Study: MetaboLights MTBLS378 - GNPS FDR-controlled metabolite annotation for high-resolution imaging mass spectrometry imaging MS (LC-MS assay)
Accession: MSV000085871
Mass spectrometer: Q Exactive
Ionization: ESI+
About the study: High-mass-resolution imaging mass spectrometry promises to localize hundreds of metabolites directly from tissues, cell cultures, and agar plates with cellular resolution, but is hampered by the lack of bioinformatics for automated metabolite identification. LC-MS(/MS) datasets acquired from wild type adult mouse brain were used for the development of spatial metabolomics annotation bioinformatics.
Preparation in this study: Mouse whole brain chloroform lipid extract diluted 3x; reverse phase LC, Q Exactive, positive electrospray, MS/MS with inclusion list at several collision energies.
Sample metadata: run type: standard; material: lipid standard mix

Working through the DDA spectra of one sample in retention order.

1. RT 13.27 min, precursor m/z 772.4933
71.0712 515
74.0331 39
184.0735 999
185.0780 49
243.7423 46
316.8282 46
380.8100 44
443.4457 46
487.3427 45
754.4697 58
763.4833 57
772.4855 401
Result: Fragments are those of a phosphatidylcholine. Mass fits PC 36:9, C44H70NO8P, as [M+H]+. Sum composition; the individual chains are not resolved.

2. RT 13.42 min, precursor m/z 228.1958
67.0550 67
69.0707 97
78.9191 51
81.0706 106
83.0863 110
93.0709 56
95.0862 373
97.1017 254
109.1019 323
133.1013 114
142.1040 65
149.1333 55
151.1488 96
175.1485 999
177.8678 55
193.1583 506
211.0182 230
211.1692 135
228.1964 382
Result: Assigned ions: 193.1583 C13H21O+, 175.1485 C13H19+, 109.1019 C8H13+, 95.0862 C7H11+. Composition C13H26NO2+; not identified further.

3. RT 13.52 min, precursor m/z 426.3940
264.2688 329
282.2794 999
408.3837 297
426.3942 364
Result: Composition C26H52NO3+; not identified further.

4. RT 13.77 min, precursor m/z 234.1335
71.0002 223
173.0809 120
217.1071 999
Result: Composition C10H20NO5+; not identified further.

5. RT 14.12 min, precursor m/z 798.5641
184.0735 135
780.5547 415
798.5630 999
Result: Likely formula C44H80NO9P ([M+H]+, ion C44H81NO9P+).

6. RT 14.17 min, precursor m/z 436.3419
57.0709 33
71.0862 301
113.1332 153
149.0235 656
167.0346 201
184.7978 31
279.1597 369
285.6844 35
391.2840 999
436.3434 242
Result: Likely formula C26H42O4 ([M+NH4]+, ion C26H46NO4+). Class: Benzene and substituted derivatives.

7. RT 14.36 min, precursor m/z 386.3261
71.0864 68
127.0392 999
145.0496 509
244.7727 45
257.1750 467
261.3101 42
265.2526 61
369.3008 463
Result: Likely formula C22H40O4 ([M+NH4]+, ion C22H44NO4+). Class: Fatty Acyls.

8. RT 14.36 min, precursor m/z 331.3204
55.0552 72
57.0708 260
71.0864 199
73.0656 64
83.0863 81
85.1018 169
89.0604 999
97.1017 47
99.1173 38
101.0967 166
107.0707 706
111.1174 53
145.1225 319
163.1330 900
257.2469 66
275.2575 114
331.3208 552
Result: Peaks explained: 163.1330 C8H19O3+, 107.0707 C4H11O3+. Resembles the [M+H]+ spectrum of 3,6,9,12-Tetraoxatetracosan-1-ol (CCCCCCCCCCCCOCCOCCOCCOCCO, m/z 363.3105); the precursor differs by -O2. That gives C20H42O3 ([M+H]+). The scaffold is a hypothesis.

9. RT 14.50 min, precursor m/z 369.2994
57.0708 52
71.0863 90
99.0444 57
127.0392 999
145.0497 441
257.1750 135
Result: Likely formula C22H40O4 ([M+H]+, ion C22H41O4+).

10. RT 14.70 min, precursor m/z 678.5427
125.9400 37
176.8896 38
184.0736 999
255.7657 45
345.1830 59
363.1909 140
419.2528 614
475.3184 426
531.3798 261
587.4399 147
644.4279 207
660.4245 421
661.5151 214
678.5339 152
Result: Lipid: PC O-29:0 (C37H76NO7P, [M+H]+).

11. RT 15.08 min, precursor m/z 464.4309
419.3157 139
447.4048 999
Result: Likely formula C26H54O5 ([M+NH4]+, ion C26H58NO5+).
Possible structures for C26H54O5 [M+NH4]+ (probability): 46% 2-[2-[2-(2-octadecoxyethoxy)ethoxy]ethoxy]ethanol, CCCCCCCCCCCCCCCCCCOCCOCCOCCOCCO | 54% not listed

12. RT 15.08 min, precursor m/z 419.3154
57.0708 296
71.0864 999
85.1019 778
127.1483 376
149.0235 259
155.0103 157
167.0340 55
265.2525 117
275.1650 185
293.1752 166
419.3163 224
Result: Likely formula C26H42O4 ([M+H]+, ion C26H43O4+). Class: Benzene and substituted derivatives.
Possible structures for C26H42O4 [M+H]+ (probability): 30% Diisononyl phthalate, CC(C)CCCCCCOC(=O)c1ccccc1C(=O)OCCCCCCC(C)C | 23% Maxacalcitol, C=C1C(=CC=C2CCCC3(C)C2CCC3C(C)OCCC(C)(C)O)CC(O)CC1O | 9% Bis(3,5,5-trimethylhexyl) phthalate, CC(CCOC(=O)c1ccccc1C(=O)OCCC(C)CC(C)(C)C)CC(C)(C)C | 7% Dinonyl phthalate, CCCCCCCCCOC(=O)c1ccccc1C(=O)OCCCCCCCCC | 4% CC(C)CCCCCCCOC(=O)c1ccccc1C(=O)OCCCCCC(C)C | 27% not listed

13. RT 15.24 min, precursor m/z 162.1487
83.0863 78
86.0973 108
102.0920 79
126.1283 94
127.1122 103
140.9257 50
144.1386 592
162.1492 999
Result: Composition C8H20NO2+; not identified further.

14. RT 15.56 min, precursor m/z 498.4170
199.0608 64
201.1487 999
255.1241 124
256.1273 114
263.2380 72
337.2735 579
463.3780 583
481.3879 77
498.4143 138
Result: Fragments: 463.3780 C29H51O4+, 201.1487 C11H21O3+. Fragments are those of a diacylglycerol. Mass fits DG 8:0_18:2, C29H52O5, as [M+NH4]+. Chain lengths come from the fragments; sn-positions and double-bond positions are open.

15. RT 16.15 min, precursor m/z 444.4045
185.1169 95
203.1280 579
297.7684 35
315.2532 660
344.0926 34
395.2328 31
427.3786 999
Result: Likely formula C26H50O4 ([M+NH4]+, ion C26H54NO4+).
Possible structures for C26H50O4 [M+NH4]+ (probability): 30% Dioctyl sebacate, CCCCCCCCOC(=O)CCCCCCCCC(=O)OCCCCCCCC | 8% bis(6-methylheptyl) decanedioate, CC(C)CCCCCOC(=O)CCCCCCCCC(=O)OCCCCCC(C)C | 7% bis (2ethylhexyl) sebacate, CCCCC(CC)COC(=O)CCCCCCCCC(=O)OCC(CC)CCCC | 3% bis(2-propylpentyl) decanedioate, CCCC(CCC)COC(=O)CCCCCCCCC(=O)OCC(CCC)CCC | 52% not listed

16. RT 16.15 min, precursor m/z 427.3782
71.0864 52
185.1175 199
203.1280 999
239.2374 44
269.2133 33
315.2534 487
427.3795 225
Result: Composition C26H51O4+; not identified further.
Possible structures for C26H50O4 [M+H]+ (probability): 30% Dioctyl sebacate, CCCCCCCCOC(=O)CCCCCCCCC(=O)OCCCCCCCC | 10% bis (2ethylhexyl) sebacate, CCCCC(CC)COC(=O)CCCCCCCCC(=O)OCC(CC)CCCC | 60% not listed

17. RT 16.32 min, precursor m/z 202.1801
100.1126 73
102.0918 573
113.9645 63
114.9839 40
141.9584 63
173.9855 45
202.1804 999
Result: Composition C11H24NO2+; not identified further.
Possible structures (probability): 18% Cyclohexyl isovalerate, CC(C)CC(=O)OC1CCCCC1 as [M+NH4]+ | 4% 4-Hydroxy-1-(2-hydroxyethyl)-2,2,6,6-tetramethylpiperidine, CC1(C)CC(O)CC(C)(C)N1CCO as [M+H]+ | 3% 2-Hexenyl 2-methylbutyrate, CCCC=CCOC(=O)C(C)CC as [M+NH4]+ | 75% not listed

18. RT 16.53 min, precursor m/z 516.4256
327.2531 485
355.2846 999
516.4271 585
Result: Likely formula C29H54O6 ([M+NH4]+, ion C29H58NO6+).
